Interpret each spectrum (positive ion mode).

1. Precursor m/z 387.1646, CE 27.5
81.0342 ... 5200 "C5H5O+"
107.0494 ... 3259 "C7H7O+"
109.1014 ... 4209 "C8H13+"
137.0597 ... 8081 "C8H9O2+"
137.0961 ... 5640 "C9H13O+"
161.0961 ... 10000 "C11H13O+"
165.0911 ... 8682 "C10H13O2+"
167.0703 ... 9868 "C9H11O3+"
181.0498 ... 4890 "C9H9O4+"
207.1013 ... 2881 "C12H15O3+ (loss of C6H12O6)"
Annotation?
Ion formula C18H27O9+; adduct and structure open. Estimated probability 0.90.

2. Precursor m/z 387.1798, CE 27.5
91.0547 ... 1700 "C7H7+ benzyl/tropylium"
107.0495 ... 3701 "C7H7O+"
137.0597 ... 3291 "C8H9O2+"
145.1012 ... 1870 "C11H13+"
158.0727 ... 2090 "C11H10O+•"
167.0703 ... 9028 "C9H11O3+"
173.0962 ... 2959 "C12H13O+"
181.0858 ... 10000 "C10H13O3+"
201.0910 ... 5371 "C13H13O2+ (loss of C9H14O4)"
233.1171 ... 3799 "C14H17O3+ (loss of C8H10O3)"
What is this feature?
[M+H-H2O]+ of Fragransin B2 (C22H28O7); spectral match. COc1cc(C2OC(c3cc(OC)c(O)c(OC)c3)C(C)C2C)cc(OC)c1O. Belongs to Lignans, neolignans and related compounds / Furanoid lignans.

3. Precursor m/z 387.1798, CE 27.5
91.0548 ... 1700 "C7H7+ benzyl/tropylium"
107.0495 ... 1851 "C7H7O+"
121.0650 ... 1610 "C8H9O+"
145.1012 ... 1930 "C11H13+"
158.0726 ... 2419 "C11H10O+•"
167.0703 ... 8071 "C9H11O3+"
173.0961 ... 3430 "C12H13O+"
181.0858 ... 10000 "C10H13O3+"
201.0909 ... 5532 "C13H13O2+ (loss of C9H14O4)"
233.1170 ... 3889 "C14H17O3+ (loss of C8H10O3)"
What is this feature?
Neutral formula C22H28O7 ([M+H-H2O]+); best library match Fragransin B2, SMILES COc1cc(C2OC(c3cc(OC)c(O)c(OC)c3)C(C)C2C)cc(OC)c1O. (Furanoid lignans).

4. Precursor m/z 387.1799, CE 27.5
79.0548 ... 4390 "C6H7+"
81.0341 ... 3411 "C5H5O+"
105.0705 ... 3159 "C8H9+"
107.0496 ... 9150 "C7H7O+"
137.0598 ... 6372 "C8H9O2+"
161.0961 ... 5488 "C11H13O+"
165.0911 ... 4250 "C10H13O2+"
167.0702 ... 8232 "C9H11O3+"
181.0859 ... 5132 "C10H13O3+"
195.1014 ... 10000 "C11H15O3+ (loss of C11H12O3)"
Identity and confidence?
Ion formula C22H27O6+; adduct and structure open. Estimated probability 1.00.

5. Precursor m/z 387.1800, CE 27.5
103.0547 ... 1899 "C8H7+"
105.0703 ... 2469 "C8H9+"
107.0495 ... 6602 "C7H7O+"
137.0598 ... 7070 "C8H9O2+"
151.0391 ... 2469 "C8H7O3+"
163.0753 ... 3040 "C10H11O2+"
167.0704 ... 4810 "C9H11O3+"
191.0703 ... 2620 "C11H11O3+ (loss of C11H16O3)"
193.0859 ... 1770 "C11H13O3+ (loss of C11H14O3)"
195.1014 ... 10000 "C11H15O3+ (loss of C11H12O3)"
What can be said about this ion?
Ion formula C22H27O6+; adduct and structure open. Estimated probability 1.00.

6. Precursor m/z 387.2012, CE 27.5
69.0343 ... 2529 "C4H5O+"
81.0706 ... 1440 "C6H9+"
85.0291 ... 8540 "C4H5O2+"
109.1013 ... 1190 "C8H13+"
123.1171 ... 3850 "C9H15+"
125.0599 ... 5430 "C7H9O2+"
181.1222 ... 1990 "C11H17O2+"
207.1374 ... 3201 "C13H19O2+ (loss of C6H12O6)"
225.1484 ... 7212 "C13H21O3+ (loss of C6H10O5)"
387.2001 ... 10000 "C19H31O8+ precursor"
Annotation?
Likely formula C19H30O8 ([M+H]+, ion C19H31O8+). Estimated probability 0.79.
Ranked candidates for C19H30O8 [M+H]+: CC(=O)C=C(O)C1=C(C)CC(OC2OC(CO)C(O)C(O)C2O)CC1(C)C (0.16) | CC(=O)C=CC12OC1(C)CC(OC1OC(CO)C(O)C(O)C1O)CC2(C)C (0.04) | not listed (0.80)

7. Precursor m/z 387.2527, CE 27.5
69.0343 ... 4041 "C4H5O+"
93.0705 ... 4231 "C7H9+"
95.0861 ... 3000 "C7H11+"
107.0860 ... 2949 "C8H11+"
121.1014 ... 4670 "C9H13+"
137.0961 ... 10000 "C9H13O+"
151.1118 ... 3821 "C10H15O+"
235.1327 ... 8359 "C14H19O3+ (loss of C10H16O)"
249.1484 ... 3259 "C15H21O3+ (loss of C9H14O)"
387.2524 ... 8540 "C24H35O4+ precursor"
Annotation?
Ion formula C24H35O4+; adduct and structure open. Estimated probability 0.99.

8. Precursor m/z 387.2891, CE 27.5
81.0706 ... 3960 "C6H9+"
107.0859 ... 1660 "C8H11+"
109.1016 ... 1860 "C8H13+"
121.1015 ... 2781 "C9H13+"
151.1117 ... 1720 "C10H15O+"
167.1067 ... 2090 "C10H15O2+"
195.1017 ... 1639 "C11H15O3+ (loss of C14H24)"
249.1488 ... 2080 "C15H21O3+ (loss of C10H18)"
251.1642 ... 9189 "C15H23O3+ (loss of C10H16)"
387.2892 ... 10000 "C25H39O3+ precursor"
What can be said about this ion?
Ion formula C25H39O3+; adduct and structure open. Estimated probability 0.99.

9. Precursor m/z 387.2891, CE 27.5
81.0706 ... 5059 "C6H9+"
93.0705 ... 2430 "C7H9+"
95.0861 ... 2390 "C7H11+"
107.0859 ... 2681 "C8H11+"
121.1014 ... 3879 "C9H13+"
151.1118 ... 2800 "C10H15O+"
167.1069 ... 2629 "C10H15O2+"
249.1485 ... 2290 "C15H21O3+ (loss of C10H18)"
251.1643 ... 9990 "C15H23O3+ (loss of C10H16)"
387.2894 ... 10000 "C25H39O3+ precursor"
What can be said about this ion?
Ion formula C25H39O3+; adduct and structure open. Estimated probability 0.99.

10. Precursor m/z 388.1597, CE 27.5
69.0343 ... 3230 "C4H5O+"
81.0341 ... 2400 "C5H5O+"
85.0290 ... 10000 "C4H5O2+"
87.0083 ... 4290 "C3H3O3+"
97.0288 ... 2871 "C5H5O2+"
105.0186 ... 6519 "C3H5O4+"
109.0288 ... 2891 "C6H5O2+"
127.0391 ... 6929 "C6H7O3+"
145.0496 ... 3479 "C6H9O4+"
231.0499 ... 2271 "C9H11O7+ (loss of C8H15NO2)"
Which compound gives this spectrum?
Likely formula C17H22O9 ([M+NH4]+, ion C17H26NO9+). Class: Organooxygen compounds. Estimated probability 0.97.
Ranked candidates for C17H22O9 [M+NH4]+: O=C(O)CC(=O)OCC1OC(OCCc2ccccc2)C(O)C(O)C1O (in silico) (0.15) | not listed (0.85)

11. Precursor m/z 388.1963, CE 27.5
85.0291 ... 1740 "C4H5O2+"
105.0703 ... 2061 "C8H9+"
107.0859 ... 1020 "C8H11+"
123.0443 ... 6240 "C7H7O2+"
133.0647 ... 1090 "C9H9O+"
151.0753 ... 10000 "C9H11O2+"
169.0862 ... 1220 "C9H13O3+"
181.0491 ... 920 "C9H9O4+"
209.1172 ... 3030 "C12H17O3+ (loss of C6H13NO5)"
226.1802 ... 1150 "C13H24NO2+ (loss of C5H6O6)"
Annotation?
Likely formula C18H26O8 ([M+NH4]+, ion C18H30NO8+). Estimated probability 0.91.

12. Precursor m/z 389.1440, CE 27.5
69.0343 ... 1003 "C4H5O+"
85.0290 ... 2378 "C4H5O2+"
97.0290 ... 679 "C5H5O2+"
123.0442 ... 1436 "C7H7O2+"
141.0546 ... 2794 "C7H9O3+"
153.0546 ... 3272 "C8H9O3+"
181.0859 ... 10000 "C10H13O3+"
209.0809 ... 2577 "C11H13O4+ (loss of C6H12O6)"
227.0911 ... 1327 "C11H15O5+ (loss of C6H10O5)"
389.1402 ... 1018 "C17H25O10+ precursor"
Which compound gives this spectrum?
Likely formula C17H24O10 ([M+H]+, ion C17H25O10+). Estimated probability 0.99.

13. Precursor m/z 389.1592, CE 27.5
55.0187 ... 3579 "C3H3O+"
131.0494 ... 2100 "C9H7O+"
137.0597 ... 4099 "C8H9O2+"
153.0547 ... 2520 "C8H9O3+"
161.0598 ... 2140 "C10H9O2+"
167.0703 ... 3201 "C9H11O3+"
177.0547 ... 3650 "C10H9O3+"
181.0495 ... 10000 "C9H9O4+"
209.0808 ... 4919 "C11H13O4+ (loss of C10H12O3)"
389.1592 ... 3799 "C21H25O7+ precursor"
What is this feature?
Ion formula C21H25O7+; adduct and structure open. Class: Furanoid lignans. Estimated probability 1.00.

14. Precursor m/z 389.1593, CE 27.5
137.0598 ... 5962 "C8H9O2+"
153.0545 ... 3359 "C8H9O3+"
167.0704 ... 4519 "C9H11O3+"
175.0755 ... 5972 "C11H11O2+"
177.0547 ... 3401 "C10H9O3+"
181.0496 ... 10000 "C9H9O4+"
209.0805 ... 4971 "C11H13O4+ (loss of C10H12O3)"
219.1013 ... 5840 "C13H15O3+ (loss of C8H10O4)"
327.1227 ... 5010 "C19H19O5+ (loss of C2H6O2)"
389.1573 ... 4180 "C21H25O7+ precursor"
What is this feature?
Ion formula C21H25O7+; adduct and structure open. Class: Furanoid lignans. Estimated probability 1.00.

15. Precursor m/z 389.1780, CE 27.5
121.1013 ... 70 "C9H13+"
167.0705 ... 110 "C9H11O3+"
168.0738 ... 50
203.0522 ... 70 "C6H12NaO6+ (loss of C10H18O3)"
209.1155 ... 160 "C10H18NaO3+ (loss of C6H12O6)"
209.1547 ... 50 "C13H21O2+ (loss of C3H9NaO7)"
227.1254 ... 530 "C10H20NaO4+ (loss of C6H10O5)"
228.1241 ... 150
345.1516 ... 120 "C14H26NaO8+ (loss of C2H4O)"
389.1781 ... 10000 "C16H30NaO9+ precursor"
Best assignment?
Likely formula C16H30O9 ([M+Na]+, ion C16H30NaO9+). Estimated probability 0.94.

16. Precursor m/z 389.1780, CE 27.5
203.0528 ... 190 "C6H12NaO6+ (loss of C10H18O3)"
209.1150 ... 590 "C10H18NaO3+ (loss of C6H12O6)"
227.1253 ... 520 "C10H20NaO4+ (loss of C6H10O5)"
389.1781 ... 10000 "C16H30NaO9+ precursor"
Which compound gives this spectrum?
Likely formula C16H30O9 ([M+Na]+, ion C16H30NaO9+). Estimated probability 1.00.

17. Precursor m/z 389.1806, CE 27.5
81.0342 ... 3411 "C5H5O+"
93.0705 ... 4231 "C7H9+"
105.0704 ... 3230 "C8H9+"
107.0860 ... 6328 "C8H11+"
121.1014 ... 3359 "C9H13+"
163.1118 ... 6748 "C11H15O+"
167.1068 ... 2900 "C10H15O2+"
169.0860 ... 10000 "C9H13O3+"
191.1066 ... 3479 "C12H15O2+ (loss of C6H14O7)"
227.1278 ... 5391 "C12H19O4+ (loss of C6H10O5)"
Annotation?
Likely formula C18H28O9 ([M+H]+, ion C18H29O9+). Estimated probability 0.91.

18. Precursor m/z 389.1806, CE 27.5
81.0342 ... 3950 "C5H5O+"
81.0706 ... 3379 "C6H9+"
93.0705 ... 4929 "C7H9+"
105.0703 ... 3130 "C8H9+"
107.0859 ... 6021 "C8H11+"
121.1014 ... 3269 "C9H13+"
163.1118 ... 5908 "C11H15O+"
169.0861 ... 10000 "C9H13O3+"
191.1065 ... 3511 "C12H15O2+ (loss of C6H14O7)"
227.1277 ... 4470 "C12H19O4+ (loss of C6H10O5)"
Best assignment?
Likely formula C18H28O9 ([M+H]+, ion C18H29O9+). Estimated probability 0.92.

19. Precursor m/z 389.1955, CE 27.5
105.0703 ... 1920 "C8H9+"
107.0495 ... 5020 "C7H7O+"
133.0649 ... 2050 "C9H9O+"
167.0704 ... 3040 "C9H11O3+"
178.0624 ... 2180 "C10H10O3+•"
181.0858 ... 2390 "C10H13O3+"
193.0862 ... 2120 "C11H13O3+ (loss of C11H16O3)"
195.1016 ... 10000 "C11H15O3+ (loss of C11H14O3)"
203.1063 ... 1810 "C13H15O2+ (loss of C9H14O4)"
235.1328 ... 3870 "C14H19O3+ (loss of C8H10O3)"
Identity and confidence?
Ion formula C22H29O6+; adduct and structure open. Estimated probability 0.99.

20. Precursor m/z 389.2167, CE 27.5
93.0705 ... 2910 "C7H9+"
107.0859 ... 7622 "C8H11+"
121.1015 ... 3501 "C9H13+"
133.1015 ... 3811 "C10H13+"
149.0964 ... 3010 "C10H13O+"
149.1326 ... 4170 "C11H17+"
173.1328 ... 2949 "C13H17+"
191.1430 ... 10000 "C13H19O+ (loss of C6H14O7)"
209.1537 ... 3560 "C13H21O2+ (loss of C6H12O6)"
227.1637 ... 4441 "C13H23O3+ (loss of C6H10O5)"
Identity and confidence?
Likely formula C19H32O8 ([M+H]+, ion C19H33O8+). Class: Fatty Acyls. Estimated probability 0.94.

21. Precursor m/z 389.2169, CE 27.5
85.0291 ... 1200 "C4H5O2+"
93.0703 ... 980 "C7H9+"
97.0653 ... 10000 "C6H9O+"
107.0494 ... 1331 "C7H7O+"
107.0857 ... 1331 "C8H11+"
109.0651 ... 1880 "C7H9O+"
123.0439 ... 1030 "C7H7O2+"
167.0699 ... 1180 "C9H11O3+"
227.1276 ... 3159 "C12H19O4+ (loss of C7H14O4)"
389.2176 ... 1050 "C19H33O8+ precursor"
Which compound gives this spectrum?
Best ion formula, uncertain: C19H33O8+. Estimated probability 0.84.
Ranked candidates for C19H32O8 [M+H]+: Phlomuroside, CC(C=CC12OC1(C)CC(O)CC2(C)C)OC1OC(CO)C(O)C(O)C1O (0.20) | 5a,6a-Epoxy-7E-megastigmene-3a,9e-diol 3-glucoside, CC(O)C=CC12OC1(C)CC(OC1OC(CO)C(O)C(O)C1O)CC2(C)C (0.09) | CC(O)C=CC1C2(C)COC1(C)CC(OC1OC(CO)C(O)C(O)C1O)C2 (0.04) | not listed (0.67)

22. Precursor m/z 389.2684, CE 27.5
81.0706 ... 2791 "C6H9+"
93.0704 ... 4231 "C7H9+"
95.0860 ... 4570 "C7H11+"
107.0860 ... 3601 "C8H11+"
109.1016 ... 5078 "C8H13+"
119.0857 ... 2590 "C9H11+"
121.1014 ... 7700 "C9H13+"
319.2263 ... 2620 "C20H31O3+ (loss of C4H6O)"
371.2586 ... 3621 "C24H35O3+ (loss of H2O)"
389.2684 ... 10000 "C24H37O4+ precursor"
What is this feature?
Ion formula C24H37O4+; adduct and structure open. Estimated probability 0.98.

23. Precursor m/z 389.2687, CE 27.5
55.0551 ... 10000 "C4H7+"
67.0551 ... 4971 "C5H7+"
69.0706 ... 4199 "C5H9+"
81.0706 ... 7769 "C6H9+"
83.0862 ... 5049 "C6H11+"
91.0549 ... 6929 "C7H7+"
93.0706 ... 4890 "C7H9+"
95.0860 ... 5459 "C7H11+"
147.0808 ... 4541 "C10H11O+"
289.1792 ... 4131 "C18H25O3+ (loss of C6H12O)"
Annotation?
Ion formula C24H37O4+; adduct and structure open. Estimated probability 0.99.

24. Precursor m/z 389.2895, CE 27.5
55.0551 ... 3911 "C4H7+"
67.0550 ... 9302 "C5H7+"
69.0706 ... 5039 "C5H9+"
79.0549 ... 4270 "C6H7+"
81.0705 ... 10000 "C6H9+"
93.0704 ... 4199 "C7H9+"
95.0860 ... 8091 "C7H11+"
109.1014 ... 4199 "C8H13+"
121.1014 ... 2510 "C9H13+"
279.2316 ... 3999 "C18H31O2+ (loss of C3H10O4)"
Which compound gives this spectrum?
Likely formula C21H40O6 ([M+H]+, ion C21H41O6+). Class: Fatty Acyls. Estimated probability 0.97.

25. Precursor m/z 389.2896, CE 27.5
67.0550 ... 8140 "C5H7+"
69.0706 ... 4360 "C5H9+"
79.0549 ... 3860 "C6H7+"
81.0705 ... 10000 "C6H9+"
93.0704 ... 5132 "C7H9+"
95.0861 ... 8379 "C7H11+"
109.1015 ... 4971 "C8H13+"
121.1013 ... 3589 "C9H13+"
151.1119 ... 3469 "C10H15O+"
279.2319 ... 4651 "C18H31O2+ (loss of C3H10O4)"
What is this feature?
Likely formula C21H40O6 ([M+H]+, ion C21H41O6+). Class: Fatty Acyls. Estimated probability 0.94.

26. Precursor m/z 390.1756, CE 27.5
85.0291 ... 1270 "C4H5O2+"
91.0547 ... 4380 "C7H7+"
119.0859 ... 540 "C9H11+"
121.0650 ... 820 "C8H9O+"
129.0700 ... 4270 "C10H9+"
131.0855 ... 3311 "C10H11+"
147.0804 ... 10000 "C10H11O+"
165.0911 ... 5601 "C10H13O2+"
175.0753 ... 1440 "C11H11O2+"
211.0963 ... 1080 "C11H15O4+ (loss of C6H13NO5)"
Which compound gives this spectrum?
Likely formula C17H24O9 ([M+NH4]+, ion C17H28NO9+). Estimated probability 0.99.

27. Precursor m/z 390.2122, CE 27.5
85.0291 ... 550 "C4H5O2+"
91.0548 ... 200
122.0367 ... 260
137.0598 ... 10000 "C8H9O2+"
138.0631 ... 300
151.0754 ... 690 "C9H11O2+"
161.0965 ... 290 "C11H13O+"
193.1225 ... 1541 "C12H17O2+ (loss of C6H15NO6)"
Best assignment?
Level 3: related to the [M+NH4]+ ion of Dihydroconiferin, COc1cc(CCCO)ccc1OC1OC(CO)C(O)C(O)C1O, with +C2H4 (+28.0313 Da). Ion C18H32NO8+, neutral C18H28O8. The link is tentative.

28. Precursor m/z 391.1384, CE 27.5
91.0547 ... 1990 "C7H7+"
103.0546 ... 1500 "C8H7+"
121.0650 ... 2571 "C8H9O+"
154.0624 ... 5098 "C8H10O3+•"
167.0702 ... 1460 "C9H11O3+"
179.0702 ... 2639 "C10H11O3+"
181.0500 ... 2070 "C9H9O4+"
181.0858 ... 9951 "C10H13O3+"
209.0807 ... 5732 "C11H13O4+ (loss of C9H10O4)"
210.0885 ... 10000 "C11H14O4+•"
What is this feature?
Likely formula C20H22O8 ([M+H]+, ion C20H23O8+). Estimated probability 0.92.
Ranked candidates for C20H22O8 [M+H]+: COc1cc(C(=O)C(C)Oc2c(OC)cc(C=O)cc2OC)cc(OC)c1O (in silico) (0.19) | COc1cc(C=O)cc(OC)c1OCCOc1c(OC)cc(C=O)cc1OC (0.05) | not listed (0.76)

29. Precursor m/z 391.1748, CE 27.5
105.0703 ... 5391 "C8H9+"
115.0544 ... 1760 "C9H7+"
133.0648 ... 3149 "C9H9O+"
153.0545 ... 2410 "C8H9O3+"
167.0703 ... 2120 "C9H11O3+"
179.0702 ... 10000 "C10H11O3+"
193.0860 ... 4609 "C11H13O3+ (loss of C10H14O4)"
194.0936 ... 4651 "C11H14O3+•"
205.0860 ... 2700 "C12H13O3+ (loss of C9H14O4)"
219.1016 ... 2330 "C13H15O3+ (loss of C8H12O4)"
Which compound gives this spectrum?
Likely formula C21H26O7 ([M+H]+, ion C21H27O7+). Estimated probability 0.86.
Ranked candidates for C21H26O7 [M+H]+: CC=Cc1cc(O)c(OC(C)C(O)c2cc(OC)c(O)c(OC)c2)c(OC)c1 (0.20) | COc1cc(C2Oc3cc(CCCO)cc(OC)c3OC2C)cc(OC)c1O (in silico) (0.11) | CC=Cc1cc(OC)c(OCC(O)c2cc(OC)c(O)c(OC)c2)c(OC)c1 (0.05) | not listed (0.64)

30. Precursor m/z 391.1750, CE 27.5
91.0547 ... 1240 "C7H7+"
107.0494 ... 830 "C7H7O+"
137.0596 ... 2000 "C8H9O2+"
149.0232 ... 2070 "C8H5O3+"
161.0597 ... 10000 "C10H9O2+"
161.0960 ... 2600 "C11H13O+"
167.0704 ... 2620 "C9H11O3+"
181.0856 ... 1570 "C10H13O3+"
189.0910 ... 5039 "C12H13O2+"
207.1015 ... 5132 "C12H15O3+ (loss of C9H12O4)"
Which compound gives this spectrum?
Likely formula C21H26O7 ([M+H]+, ion C21H27O7+). Estimated probability 0.81.

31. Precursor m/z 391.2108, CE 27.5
79.0549 ... 930 "C6H7+"
107.0495 ... 3059 "C7H7O+"
123.0443 ... 780 "C7H7O2+"
137.0598 ... 730 "C8H9O2+"
145.1012 ... 1260 "C11H13+"
153.0546 ... 570
167.0703 ... 10000 "C9H11O3+"
173.0961 ... 1340 "C12H13O+"
205.1223 ... 3440 "C13H17O2+ (loss of C9H14O4)"
237.1485 ... 730 "C14H21O3+ (loss of C8H10O3)"
What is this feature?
Level 3: related to the [M+H-H2O]+ ion of Fragransin B2, COc1cc(C2OC(c3cc(OC)c(O)c(OC)c3)C(C)C2C)cc(OC)c1O, with +H4 (+4.0313 Da). Ion formula C22H31O6+. Treat the relationship as a lead only.

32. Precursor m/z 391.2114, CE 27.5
81.0705 ... 3721 "C6H9+"
95.0860 ... 1190 "C7H11+"
121.1014 ... 1331 "C9H13+"
123.1170 ... 10000 "C9H15+"
211.0960 ... 1460 "C11H15O4+ (loss of C11H16O2)"
251.0910 ... 1170 "C13H15O5+ (loss of C9H16O)"
355.1897 ... 940 "C22H27O4+ (loss of 2 H2O)"
373.1627 ... 1310
373.2013 ... 1020 "C22H29O5+ (loss of H2O)"
391.2102 ... 2639 "C22H31O6+ precursor"
Which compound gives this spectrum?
Ion formula C22H31O6+; adduct and structure open. Estimated probability 1.00.

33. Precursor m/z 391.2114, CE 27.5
57.0707 ... 930 "C4H9+"
81.0705 ... 3579 "C6H9+"
95.0860 ... 1190 "C7H11+"
121.1013 ... 1040 "C9H13+"
123.1170 ... 10000 "C9H15+"
211.0961 ... 1370 "C11H15O4+ (loss of C11H16O2)"
251.0911 ... 1180 "C13H15O5+ (loss of C9H16O)"
373.1623 ... 1120
373.2007 ... 1050 "C22H29O5+ (loss of H2O)"
391.2095 ... 2340 "C22H31O6+ precursor"
Which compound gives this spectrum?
Ion formula C22H31O6+; adduct and structure open. Estimated probability 1.00.

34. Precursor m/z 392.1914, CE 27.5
85.0291 ... 760 "C4H5O2+"
103.0547 ... 410 "C8H7+"
105.0703 ... 420 "C8H9+"
107.0495 ... 3770 "C7H7O+"
135.0805 ... 1160 "C9H11O+"
163.0753 ... 2190 "C10H11O2+"
167.0703 ... 2561 "C9H11O3+"
195.1016 ... 10000 "C11H15O3+ (loss of C6H15NO6)"
196.1046 ... 530
213.1121 ... 3320 "C11H17O4+ (loss of C6H13NO5)"
Annotation?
Likely formula C17H26O9 ([M+NH4]+, ion C17H30NO9+). Class: Organooxygen compounds. Estimated probability 0.98.
Ranked candidates for C17H26O9 [M+NH4]+: Dihydrosyringin, COc1cc(CCCO)cc(OC)c1OC1OC(CO)C(O)C(O)C1O (0.47) | not listed (0.53)

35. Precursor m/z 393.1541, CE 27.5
95.0496 ... 2520 "C6H7O+"
97.0653 ... 2000 "C6H9O+"
127.0755 ... 10000 "C7H11O2+"
154.0624 ... 1639 "C8H10O3+•"
155.0703 ... 3630 "C8H11O3+"
181.0498 ... 2130 "C9H9O4+"
181.0858 ... 4651 "C10H13O3+"
183.0652 ... 6348 "C9H11O4+"
209.0808 ... 3530 "C11H13O4+ (loss of C9H12O4)"
210.0885 ... 3040 "C11H14O4+•"
Best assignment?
Likely formula C20H24O8 ([M+H]+, ion C20H25O8+). Estimated probability 0.78.

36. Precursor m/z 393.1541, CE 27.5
95.0496 ... 2520 "C6H7O+"
97.0653 ... 2000 "C6H9O+"
127.0755 ... 10000 "C7H11O2+"
154.0624 ... 1639 "C8H10O3+•"
155.0703 ... 3630 "C8H11O3+"
181.0498 ... 2130 "C9H9O4+"
181.0858 ... 4651 "C10H13O3+"
183.0652 ... 6348 "C9H11O4+"
209.0808 ... 3530 "C11H13O4+ (loss of C9H12O4)"
210.0885 ... 3040 "C11H14O4+•"
What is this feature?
Likely formula C20H24O8 ([M+H]+, ion C20H25O8+). Estimated probability 0.78.

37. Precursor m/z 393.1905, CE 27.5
78.0469 ... 280
123.0440 ... 610 "C7H7O2+"
124.0518 ... 240
167.0703 ... 10000 "C9H11O3+"
168.0733 ... 440
193.0859 ... 260
211.0963 ... 220
What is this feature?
Likely formula C21H28O7 ([M+H]+, ion C21H29O7+). Estimated probability 0.96.
Ranked candidates for C21H28O7 [M+H]+: COc1cc(CCCO)ccc1OC(CO)Cc1cc(OC)c(O)c(OC)c1 (in silico) (0.15) | not listed (0.85)

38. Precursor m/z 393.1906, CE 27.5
91.0545 ... 250
94.0418 ... 500
107.0491 ... 210
107.0860 ... 200
122.0362 ... 830
137.0597 ... 10000 "C8H9O2+"
138.0630 ... 310
163.0753 ... 430 "C10H11O2+"
167.0705 ... 320
181.0860 ... 240
Best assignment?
Best ion formula, uncertain: C21H29O7+. Estimated probability 0.64.

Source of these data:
Study organism: Callistemon rigidus
Instrument: Q Exactive
Dataset: Reference metabolome of Callistemon rigidus, several tissues, redundant spectra removed
